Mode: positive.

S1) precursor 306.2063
Big peaks, over 40%: 306.2060 [C18H28NO3+ (precursor)]
Mid-size peaks, 10 to 40%: 149.0597 [C9H9O2+],206.1175 [C12H16NO2+]
Small peaks, up to 10%: 85.0653 [C5H9O+],105.0338,121.0650 [C8H9O+],166.0862 [C9H12NO2+],185.0806,232.1330,246.1127,250.1440,260.1280,274.1073,288.0864,288.1216,288.1585,288.1957 [C18H26NO2+ (loss of H2O)],301.6883
Identity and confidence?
Likely formula C18H27NO3 ([M+H]+, ion C18H28NO3+). RT = 189 s.
Chance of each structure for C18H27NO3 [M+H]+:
CC1(C)CC(O)CC(C)(C)N1CCOC(=O)c1ccccc1 (in silico) (0.13)
other (0.87)

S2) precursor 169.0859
Big peaks, over 40%: 127.0755 [C7H11O2+ (loss of C2H2O)],169.0859 [C9H13O3+ (precursor)]
Mid-size peaks, 10 to 40%: 81.0705 [C6H9+ (loss of C3H4O3)],109.0651 [C7H9O+ (loss of C2H4O2)],123.0806 [C8H11O+ (loss of CH2O2)],141.0910 [C8H13O2+ (loss of CO)],151.0753 [C9H11O2+ (loss of H2O)]
Small peaks, up to 10%: 71.0498,79.0548,83.0497,85.0653 [C5H9O+ (loss of C4H4O2)],95.0496,95.0860 [C7H11+ (loss of C2H2O3)],99.0445 [C5H7O2+ (loss of C4H6O)],105.0702,111.0444 [C6H7O2+ (loss of C3H6O)],133.0649,146.0599
Best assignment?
Likely formula C9H12O3 ([M+H]+, ion C9H13O3+). RT = 189 s.
Chance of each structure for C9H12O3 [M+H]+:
3-methyl-4,7-dioxooct-2-enal, CC(=O)CCC(=O)C(C)=CC=O (0.06)
3-acetyl-4-methylhex-3-ene-2,5-dione, CC(=O)C(C)=C(C(C)=O)C(C)=O (0.05)
4-acetylhept-3-ene-2,6-dione, CC(=O)C=C(CC(C)=O)C(C)=O (0.04)
CC(=O)C1=C(C)OC2OCCC12 (0.04)
other (0.81)

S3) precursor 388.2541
Big peaks, over 40%: 89.0602 [C4H9O2+ (*CCOCCO)],133.0860 [C6H13O3+ (*CCOCCOCCO)],371.2275 [C16H35O9+ (loss of NH3)]
Mid-size peaks, 10 to 40%: 177.1122 [C8H17O4+ (*CCOCCOCCOCCO)]
Small peaks, up to 10%: 87.0446,107.0706,131.0703,195.1229,216.8613,221.1384,239.1488,283.1752,327.2012,388.2520 [C16H38NO9+ (precursor)]
Best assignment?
[M+NH4]+ of C16H34O9: Octaethylene glycol, OCCOCCOCCOCCOCCOCCOCCOCCO. Class: Organooxygen compounds. RT = 191 s.
Chance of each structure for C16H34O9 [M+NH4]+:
Octaethylene glycol, OCCOCCOCCOCCOCCOCCOCCOCCO (0.92)
other (0.08)

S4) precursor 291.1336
Big peaks, over 40%: 291.1340 [C15H19N2O4+ (precursor)]
Mid-size peaks, 10 to 40%: 274.1071 [C15H16NO4+ (loss of NH3)]
Small peaks, up to 10%: 121.0649 [C8H9O+],185.0960 [C13H13O+],203.1065 [C13H15O2+ (loss of C2H4N2O2)],217.0860 [C13H13O3+ (loss of C2H6N2O)],219.1667,219.1803,227.1063,228.1020 [C14H14NO2+ (loss of CH5NO2)],231.1130 [C13H15N2O2+ (loss of C2H4O2)],232.0962 [C13H14NO3+ (loss of C2H5NO)],245.1178,245.1287 [C14H17N2O2+ (loss of CH2O2)],246.1124 [C14H16NO3+ (loss of CH3NO)],247.1443 [C14H19N2O2+ (loss of CO2)],273.0872,273.1245 [C15H17N2O3+ (loss of H2O)]
Which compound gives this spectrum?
Composition C15H19N2O4+; not identified further. RT = 191 s

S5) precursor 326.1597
Big peaks, over 40%: 280.1543 [C15H22NO4+ (loss of CH2O2)],326.1596 [C16H24NO6+ (precursor)]
Mid-size peaks, 10 to 40%: 88.0399 [C3H6NO2+],308.1125
Small peaks, up to 10%: 95.0860 [C7H11+],140.0705 [C7H10NO2+],175.1120 [C12H15O+],186.0761 [C8H12NO4+],203.1070 [C13H15O2+],217.0765,217.0900,234.1120 [C13H16NO3+ (loss of C3H8O3)],234.1488 [C14H20NO2+ (loss of C2H4O4)],262.1069 [C14H16NO4+ (loss of C2H8O2)],262.1437 [C15H20NO3+ (loss of CH2O2 + H2O)],280.1180 [C14H18NO5+ (loss of C2H6O)],290.1016,308.1490 [C16H22NO5+ (loss of H2O)]
Which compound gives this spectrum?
Likely formula C16H23NO6 ([M+H]+, ion C16H24NO6+). RT = 192 s

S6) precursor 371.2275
Big peaks, over 40%: 89.0602 [C4H9O2+ (*CCOCCO)],133.0860 [C6H13O3+ (*CCOCCOCCO)]
Mid-size peaks, 10 to 40%: 177.1121 [C8H17O4+ (*CCOCCOCCOCCO)],371.2244 [C16H35O9+ (precursor)]
Small peaks, up to 10%: 87.0446,107.0706,130.0866,131.0703,136.0617,221.1381,239.1473,243.1003,283.1757,289.1043,307.1150,327.2011,335.1098,353.1214
Best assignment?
[M+H]+ of C16H34O9: Octaethylene glycol, OCCOCCOCCOCCOCCOCCOCCOCCO. Class: Organooxygen compounds. RT = 192 s.
Chance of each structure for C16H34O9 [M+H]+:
Octaethylene glycol, OCCOCCOCCOCCOCCOCCOCCOCCO (0.92)
other (0.08)

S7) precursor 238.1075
Big peaks, over 40%: 238.1071 [C12H16NO4+ (precursor)]
Mid-size peaks, 10 to 40%: 192.1020 [C11H14NO2+ (loss of CH2O2)],206.0812 [C11H12NO3+ (loss of CH4O)],206.1177,220.0605,220.0968 [C12H14NO3+ (loss of H2O)],220.1332
Small peaks, up to 10%: 59.0499 [C3H7O+],117.0912 [C6H13O2+],122.0601 [C7H8NO+],124.0395 [C6H6NO2+],178.0862 [C10H12NO2+ (loss of C2H4O2)],192.0650 [C10H10NO3+ (loss of C2H6O)],194.1174 [C11H16NO2+ (loss of CO2)],210.1124 [C11H16NO3+ (loss of CO)],215.0495,220.1698,220.9015
Which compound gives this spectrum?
Composition C12H16NO4+; not identified further. RT = 193 s

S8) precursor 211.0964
Big peaks, over 40%: 151.0754 [C9H11O2+ (loss of C2H4O2)]
Mid-size peaks, 10 to 40%: 95.0496 [C6H7O+],107.0495 [C7H7O+],153.0546 [C8H9O3+ (loss of C3H6O)],211.0966 [C11H15O4+ (precursor)]
Small peaks, up to 10%: 59.0499,105.0702,109.0651,119.0857,123.0806,133.0650,147.0805,149.0963,152.1069,165.0911 [C10H13O2+ (loss of CH2O2)],175.0755,193.0862 [C11H13O3+ (loss of H2O)],193.0975
Annotation?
Composition C11H15O4+; not identified further. RT = 195 s.
Chance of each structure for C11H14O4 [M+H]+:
3-[5-(3-oxobutyl)furan-2-yl]propanoic acid, CC(=O)CCc1ccc(CCC(=O)O)o1 (0.13)
other (0.87)

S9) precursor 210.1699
Big peaks, over 40%: 59.0499 [C3H7O+]
Mid-size peaks, 10 to 40%: 117.0548,117.0913 [C6H13O2+ (loss of C3H11NO2)],164.1072,192.0854,192.1016,192.1383,193.1432 [C9H21O4+ (loss of NH3)]
Small peaks, up to 10%: 57.0342 [C3H5O+],126.0550,141.0006,164.0706,165.0313,168.1022,178.0863,182.0808,182.1177,192.0655
What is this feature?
Likely formula C9H20O4 ([M+NH4]+, ion C9H24NO4+). Class: Organooxygen compounds. RT = 197 s

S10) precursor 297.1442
Big peaks, over 40%: 175.0866 [C10H11N2O+],297.1450 [C14H21N2O5+ (precursor)]
Mid-size peaks, 10 to 40%: 163.0867 [C9H11N2O+],191.1067 [C12H15O2+],205.0861 [C12H13O3+ (loss of C2H8N2O2)],233.0809 [C13H13O4+ (loss of CH8N2O)],233.1173,251.0911 [C13H15O5+ (loss of CH6N2)],251.1396 [C13H19N2O3+ (loss of CH2O2)],261.1121,279.1349 [C14H19N2O4+ (loss of H2O)],280.1174 [C14H18NO5+ (loss of NH3)]
Small peaks, up to 10%: 124.0760 [C7H10NO+],177.0910,191.0703 [C11H11O3+],234.1124 [C13H16NO3+ (loss of CH5NO2)],279.0858,279.0998
Which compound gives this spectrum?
Ion formula probably C14H21N2O5+. RT = 198 s

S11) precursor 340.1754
Big peaks, over 40%: 340.1751 [C17H26NO6+ (precursor)]
Mid-size peaks, 10 to 40%: 88.0398 [C3H6NO2+],95.0860 [C7H11+],280.1542 [C15H22NO4+ (loss of C2H4O2)]
Small peaks, up to 10%: 102.0553 [C4H8NO2+],161.0961 [C11H13O+],175.1117 [C12H15O+],193.1222 [C12H17O2+],202.1225 [C13H16NO+],203.1066 [C13H15O2+],220.1332 [C13H18NO2+],230.1175 [C14H16NO2+],248.1278 [C14H18NO3+ (loss of C3H8O3)],262.1436 [C15H20NO3+ (loss of C2H6O3)],304.1904,322.1284,322.1646 [C17H24NO5+ (loss of H2O)],322.2003
What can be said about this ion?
Likely formula C17H25NO6 ([M+H]+, ion C17H26NO6+). Class: Carboxylic acids and derivatives. RT = 198 s

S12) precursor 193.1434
Big peaks, over 40%: 59.0499 [C3H7O+]
Mid-size peaks, 10 to 40%: 107.9603
Small peaks, up to 10%: 57.0342 [C3H5O+],105.0704,117.0913 [C6H13O2+ (loss of C3H8O2)],119.0857,133.0647,133.1013,147.0805,147.1169,151.0755,151.9496,165.0910,169.9602,175.0755,175.0866,175.1117,193.1427 [C9H21O4+ (precursor)]
Identity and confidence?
Likely formula C9H20O4 ([M+H]+, ion C9H21O4+). Class: Organooxygen compounds. RT = 201 s.
Chance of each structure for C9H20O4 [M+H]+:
2-[2-(2-hydroxypropoxy)propoxy]propan-1-ol, CC(O)COC(C)COC(C)CO (0.33)
3-[3-(3-hydroxypropoxy)propoxy]propan-1-ol, OCCCOCCCOCCCO (0.07)
other (0.60)

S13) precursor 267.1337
Big peaks, over 40%: 267.1345 [C13H19N2O4+ (precursor)]
Mid-size peaks, 10 to 40%: 59.0499 [C3H7O+],89.0602 [C4H9O2+],119.0856 [C9H11+],133.0858 [C6H13O3+],147.1014 [C7H15O3+],175.0870 [C10H11N2O+ (loss of C3H8O3)],207.1019 [C12H15O3+ (loss of CH4N2O)],216.1074,216.1206,221.0822,221.1286 [C12H17N2O2+ (loss of CH2O2)],222.1124 [C12H16NO3+ (loss of CH3NO)],249.1114,249.1234 [C13H17N2O3+ (loss of H2O)],250.1073 [C13H16NO4+ (loss of NH3)]
Small peaks, up to 10%: 151.0965 [C6H15O4+],203.1069
What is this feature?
Composition C13H19N2O4+; not identified further. RT = 202 s

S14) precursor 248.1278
Big peaks, over 40%: 230.1172 [C14H16NO2+ (loss of H2O)],248.1277 [C14H18NO3+ (precursor)]
Mid-size peaks, 10 to 40%: 147.1169 [C11H15+],152.0705 [C8H10NO2+ (loss of C6H8O)],202.1225 [C13H16NO+ (loss of CH2O2)]
Small peaks, up to 10%: 110.0604 [C6H8NO+],142.0861 [C7H12NO2+],149.0709,149.1324 [C11H17+ (loss of C3HNO3)],192.1379 [C12H18NO+ (loss of C2O2)],202.0859 [C12H12NO2+ (loss of C2H6O)],203.0812,213.1120,216.1226,220.0966 [C12H14NO3+ (loss of C2H4)],230.0811,230.1534,231.0861
What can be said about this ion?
Composition C14H18NO3+; not identified further. RT = 202 s

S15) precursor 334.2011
Big peaks, over 40%: 334.2008 [C19H28NO4+ (precursor)]
Mid-size peaks, 10 to 40%: 316.1904 [C19H26NO3+ (loss of H2O)]
Small peaks, up to 10%: 124.1122 [C8H14N+],188.0706 [C11H10NO2+],205.0975,290.2112 [C18H28NO2+ (loss of CO2)],293.1495,302.1235,316.1196,316.1554
What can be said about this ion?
Likely formula C19H27NO4 ([M+H]+, ion C19H28NO4+). RT = 203 s.
Chance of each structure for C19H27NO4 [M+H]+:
Drotebanol, COc1ccc2c(c1OC)C13CCN(C)C(C2)C1(O)CCC(O)C3 (0.47)
CC1CN2C(=O)C3CCCC4(O)C(O)CCC45C(=O)C1CC2C35C (0.04)
O=C1CC2C3CCC4CCN5CCC4(C3CCC2(C(=O)O)C1)C5O (in silico) (0.03)
other (0.46)

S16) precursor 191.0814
Big peaks, over 40%: 173.0709 [C10H9N2O+ (loss of H2O)],191.0814 [C10H11N2O2+ (precursor)]
Mid-size peaks, 10 to 40%: 147.0553 [C8H7N2O+ (loss of C2H4O)]
Small peaks, up to 10%: 105.0703,105.9633,131.0856,135.0805,145.0647,145.1013,149.0962,149.9527,163.0753,163.1116,167.9635,173.0958
What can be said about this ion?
Composition C10H11N2O2+; not identified further. RT = 206 s

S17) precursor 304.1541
Big peaks, over 40%: 182.1175 [C10H16NO2+],304.1534 [C17H22NO4+ (precursor)]
Small peaks, up to 10%: 82.0657 [C5H8N+],105.0335 [C7H5O+],108.0809 [C7H10N+],113.0597,119.0490 [C8H7O+],119.0857,150.0912 [C9H12NO+],177.0906,219.2117,230.1165,251.0913,258.1108,269.1011,272.1272,286.1070,286.1434
Best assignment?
C17H21NO4, [M+H]+: Cocaine or an isomer (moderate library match). COC(=O)C1C(OC(=O)c2ccccc2)CC2CCC1N2C. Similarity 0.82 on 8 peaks. RT = 207 s

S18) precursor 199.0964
Big peaks, over 40%: 93.0703 [C7H9+],135.0804 [C9H11O+ (loss of CH2O2 + H2O)],163.0753 [C10H11O2+ (loss of 2 H2O)],199.0964 [C10H15O4+ (precursor)]
Mid-size peaks, 10 to 40%: 91.0547 [C7H7+],117.0701 [C9H9+ (loss of CH6O4)],153.0909 [C9H13O2+ (loss of CH2O2)],181.0858 [C10H13O3+ (loss of H2O)]
Small peaks, up to 10%: 79.0548 [C6H7+],85.0290 [C4H5O2+],107.0495 [C7H7O+ (loss of C3H8O3)],107.0858 [C8H11+ (loss of C2H4O4)],119.0857 [C9H11+ (loss of CH4O4)],121.0650 [C8H9O+ (loss of C2H6O3)],125.0027,139.0753,145.0648 [C10H9O+ (loss of 3 H2O)],158.0028
Annotation?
Composition C10H15O4+; not identified further. RT = 207 s

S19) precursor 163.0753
Big peaks, over 40%: 163.0753 [C10H11O2+ (precursor)]
Mid-size peaks, 10 to 40%: 107.0495 [C7H7O+ (loss of C3H4O)],117.0701 [C9H9+ (loss of CH2O2)],135.0805 [C9H11O+ (loss of CO)],145.0648 [C10H9O+ (loss of H2O)]
Small peaks, up to 10%: 79.0548 [C6H7+ (loss of C4H4O2)],91.0547 [C7H7+ (loss of C3H4O2)],93.0704 [C7H9+ (loss of C3H2O2)],103.0545 [C8H7+ (loss of C2H4O2)],105.0339 [C7H5O+ (loss of C3H6O)],105.0702 [C8H9+ (loss of C2H2O2)],107.0859 [C8H11+ (loss of C2O2)],115.0544 [C9H7+ (loss of CH4O2)],119.0492 [C8H7O+ (loss of C2H4O)],119.0858 [C9H11+ (loss of CO2)],121.0650 [C8H9O+ (loss of C2H2O)],121.9573,145.1012
Identity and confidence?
Composition C10H11O2+; not identified further. Co-elutes with S18, which gives this ion as a fragment: possibly formed in the source. RT = 208 s

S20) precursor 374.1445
Big peaks, over 40%: 174.1124 [C8H16NO3+],339.1071 [C16H19O8+ (loss of H2O + NH3)]
Mid-size peaks, 10 to 40%: 177.0910 [C11H13O2+],189.0914 [C12H13O2+],216.1594,219.1018 [C13H15O3+],236.1641,247.0969 [C14H15O4+],293.1013,293.1383,311.1122 [C15H19O7+ (loss of CH5NO2)],321.0969 [C16H17O7+ (loss of 2 H2O + NH3)],333.1440,339.1432,346.1760,356.2443,357.1170,357.1542
Identity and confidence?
Composition C16H24NO9+; not identified further. RT = 215 s

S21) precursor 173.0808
Big peaks, over 40%: 85.0653 [C5H9O+ (loss of C3H4O3)],113.0599 [C6H9O2+ (loss of C2H4O2)],123.0442 [C7H7O2+ (loss of CH6O2)],127.0754 [C7H11O2+ (loss of CH2O2)]
Mid-size peaks, 10 to 40%: 67.0549 [C5H7+],71.0498 [C4H7O+],79.0548 [C6H7+ (loss of C2H6O4)],95.0495 [C6H7O+ (loss of C2H6O3)],110.1048,141.0545 [C7H9O3+ (loss of CH4O)],150.0141,155.0701 [C8H11O3+ (loss of H2O)],159.0651 [C7H11O4+ (loss of CH2)],173.0807 [C8H13O4+ (precursor)]
Small peaks, up to 10%: 69.0705 [C5H9+],109.0651 [C7H9O+ (loss of CH2O2 + H2O)],109.1014,128.1152
What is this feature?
Composition C8H13O4+; not identified further. RT = 215 s

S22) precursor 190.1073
Big peaks, over 40%: 123.0442 [C7H7O2+ (loss of CH9NO2)],127.0754 [C7H11O2+ (loss of CH5NO2)],173.0807 [C8H13O4+ (loss of NH3)]
Mid-size peaks, 10 to 40%: 85.0654 [C5H9O+],113.0600 [C6H9O2+ (loss of C2H7NO2)],141.0544 [C7H9O3+ (loss of CH7NO)],155.0702 [C8H11O3+ (loss of H2O + NH3)],159.0651 [C7H11O4+ (loss of CH5N)],190.1071 [C8H16NO4+ (precursor)]
Small peaks, up to 10%: 67.0548 [C5H7+],95.0494 [C6H7O+ (loss of C2H9NO3)],110.0603,120.0810,144.1017,149.0230,162.0915,166.9430,172.0965
Best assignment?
Likely formula C8H12O4 ([M+NH4]+, ion C8H16NO4+). RT = 215 s.
Chance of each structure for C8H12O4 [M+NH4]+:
methyl 5,5-dimethyl-2-oxooxolane-3-carboxylate, COC(=O)C1CC(C)(C)OC1=O (0.13)
methyl (2R,3R)-2,3-dimethyl-5-oxooxolane-2-carboxylate, COC(=O)C1(C)OC(=O)CC1C (0.03)
other (0.84)

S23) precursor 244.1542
Big peaks, over 40%: 170.1175 [C9H16NO2+ (loss of C3H6O2)]
Mid-size peaks, 10 to 40%: 97.1016 [C7H13+],107.0859 [C8H11+],125.0963 [C8H13O+],135.0805 [C9H11O+],142.1227 [C8H16NO+],153.0910 [C9H13O2+ (loss of C3H9NO2)],189.1121 [C9H17O4+ (loss of C3H5N)],216.9719,226.0345,244.1543 [C12H22NO4+ (precursor)]
Small peaks, up to 10%: 67.0549 [C5H7+],83.0861 [C6H11+],124.1122 [C8H14N+],152.1069 [C9H14NO+ (loss of C3H8O3)],171.1015 [C9H15O3+ (loss of C3H7NO)],212.0190,227.0915
Identity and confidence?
Composition C12H22NO4+; not identified further. RT = 217 s

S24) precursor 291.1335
Big peaks, over 40%: 240.1255,245.1286 [C14H17N2O2+ (loss of CH2O2)],273.1236 [C15H17N2O3+ (loss of H2O)],291.1326 [C15H19N2O4+ (precursor)]
Mid-size peaks, 10 to 40%: 216.9543,226.1098 [C14H14N2O+•],246.1121 [C14H16NO3+ (loss of CH3NO)],255.1490,274.1071 [C15H16NO4+ (loss of NH3)]
Small peaks, up to 10%: 124.0759 [C7H10NO+],189.0912 [C12H13O2+],202.1223 [C13H16NO+ (loss of C2H3NO3)],228.1020 [C14H14NO2+ (loss of CH5NO2)],230.1179 [C14H16NO2+ (loss of CH3NO2)],231.1013 [C14H15O3+ (loss of CH4N2O)],238.1232,245.0804 [C14H13O4+ (loss of CH6N2)],245.1166
Identity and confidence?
Composition C15H19N2O4+; not identified further. RT = 219 s

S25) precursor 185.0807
Big peaks, over 40%: 125.0598 [C7H9O2+ (loss of C2H4O2)],153.0545 [C8H9O3+ (loss of CH4O)]
Mid-size peaks, 10 to 40%: 97.0652 [C6H9O+ (loss of C3H4O3)],111.0443 [C6H7O2+ (loss of C3H6O2)],139.0753 [C8H11O2+ (loss of CH2O2)],143.0702 [C7H11O3+ (loss of C2H2O)],167.0702 [C9H11O3+ (loss of H2O)],185.0809 [C9H13O4+ (precursor)]
Small peaks, up to 10%: 79.0548 [C6H7+],84.9602,107.0495 [C7H7O+ (loss of C2H6O3)],117.9799,121.0650 [C8H9O+ (loss of CH2O2 + H2O)],125.0961,135.0441 [C8H7O2+ (loss of CH6O2)],149.0597 [C9H9O2+ (loss of 2 H2O)],161.9693,167.1064
What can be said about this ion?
Composition C9H13O4+; not identified further. RT = 221 s

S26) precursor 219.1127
Big peaks, over 40%: 159.0916 [C10H11N2+ (loss of C2H4O2)],160.0756 [C10H10NO+ (loss of C2H5NO)],177.1022 [C10H13N2O+ (loss of C2H2O)],219.1125 [C12H15N2O2+ (precursor)]
Mid-size peaks, 10 to 40%: 201.1021 [C12H13N2O+ (loss of H2O)]
Small peaks, up to 10%: 119.0857,131.0856,132.0809 [C9H10N+ (loss of C3H5NO2)],141.0004,145.1009,159.1164,173.0961,175.1116,191.0700,191.1064,202.0859 [C12H12NO2+ (loss of NH3)],216.7817,216.7953
What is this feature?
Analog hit: C5:0 Serotonin | CCCCC(=O)NCCc1c[nH]c2ccc(O)cc12 | [M+H]+ | delta -42.0470 | -C3H6. Ion C12H15N2O2+, neutral C12H14N2O2. The link is tentative. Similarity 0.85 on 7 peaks. RT = 221 s

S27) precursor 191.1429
Big peaks, over 40%: 133.1012 [C10H13+ (loss of C3H6O)],135.0804 [C9H11O+ (loss of C4H8)],147.1168 [C11H15+ (loss of C2H4O)],191.1429 [C13H19O+ (precursor)]
Mid-size peaks, 10 to 40%: 85.0653 [C5H9O+],105.0702 [C8H9+ (loss of C5H10O)],119.0857 [C9H11+ (loss of C4H8O)],149.1324 [C11H17+ (loss of C2H2O)],173.1325 [C13H17+ (loss of H2O)]
Small peaks, up to 10%: 69.0705,91.0547,93.0703,105.9633,107.0859 [C8H11+ (loss of C5H8O)],121.1014,131.0856 [C10H11+ (loss of C3H8O)],145.1012 [C11H13+ (loss of C2H6O)],149.0958
What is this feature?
Composition C13H19O+; not identified further. RT = 222 s

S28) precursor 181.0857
Big peaks, over 40%: 135.0804 [C9H11O+ (loss of CH2O2)],181.0858 [C10H13O3+ (precursor)]
Mid-size peaks, 10 to 40%: 93.0703 [C7H9+ (loss of C3H4O3)],95.0496 [C6H7O+ (loss of C4H6O2)],99.0445 [C5H7O2+ (loss of C5H6O)],107.0859 [C8H11+ (loss of C2H2O3)],111.0807 [C7H11O+ (loss of C3H2O2)],116.9721,121.0650 [C8H9O+ (loss of C2H4O2)],139.0753 [C8H11O2+ (loss of C2H2O)],139.9878,153.0910 [C9H13O2+ (loss of CO)],163.0753 [C10H11O2+ (loss of H2O)]
Small peaks, up to 10%: 67.0549 [C5H7+],79.0548 [C6H7+],109.1015 [C8H13+ (loss of C2O3)],117.0701 [C9H9+ (loss of CH2O2 + H2O)],121.1014
Best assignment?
Composition C10H13O3+; not identified further. RT = 223 s

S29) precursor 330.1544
Big peaks, over 40%: 249.1114,267.1225 [C14H19O5+ (loss of CH5NO2)],277.1064 [C15H17O5+ (loss of 2 H2O + NH3)],295.1187 [C15H19O6+ (loss of H2O + NH3)],312.1431,312.2526,313.1277 [C15H21O7+ (loss of NH3)],330.1515 [C15H24NO7+ (precursor)]
Mid-size peaks, 10 to 40%: 95.0495 [C6H7O+],107.0855 [C8H11+],145.1008 [C11H13+],221.0800,231.1010 [C14H15O3+ (loss of CH9NO4)],266.1014,284.1121,295.0793,312.1068,313.0902
Annotation?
Composition C15H24NO7+; not identified further. RT = 224 s

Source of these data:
Source given for the study: Synechococcus and Environmental
MS platform: Q-Exactive HF
Preparation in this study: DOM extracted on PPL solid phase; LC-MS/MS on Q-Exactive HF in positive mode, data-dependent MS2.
Method: Q-Exactive HF, positive mode, MS2
Project: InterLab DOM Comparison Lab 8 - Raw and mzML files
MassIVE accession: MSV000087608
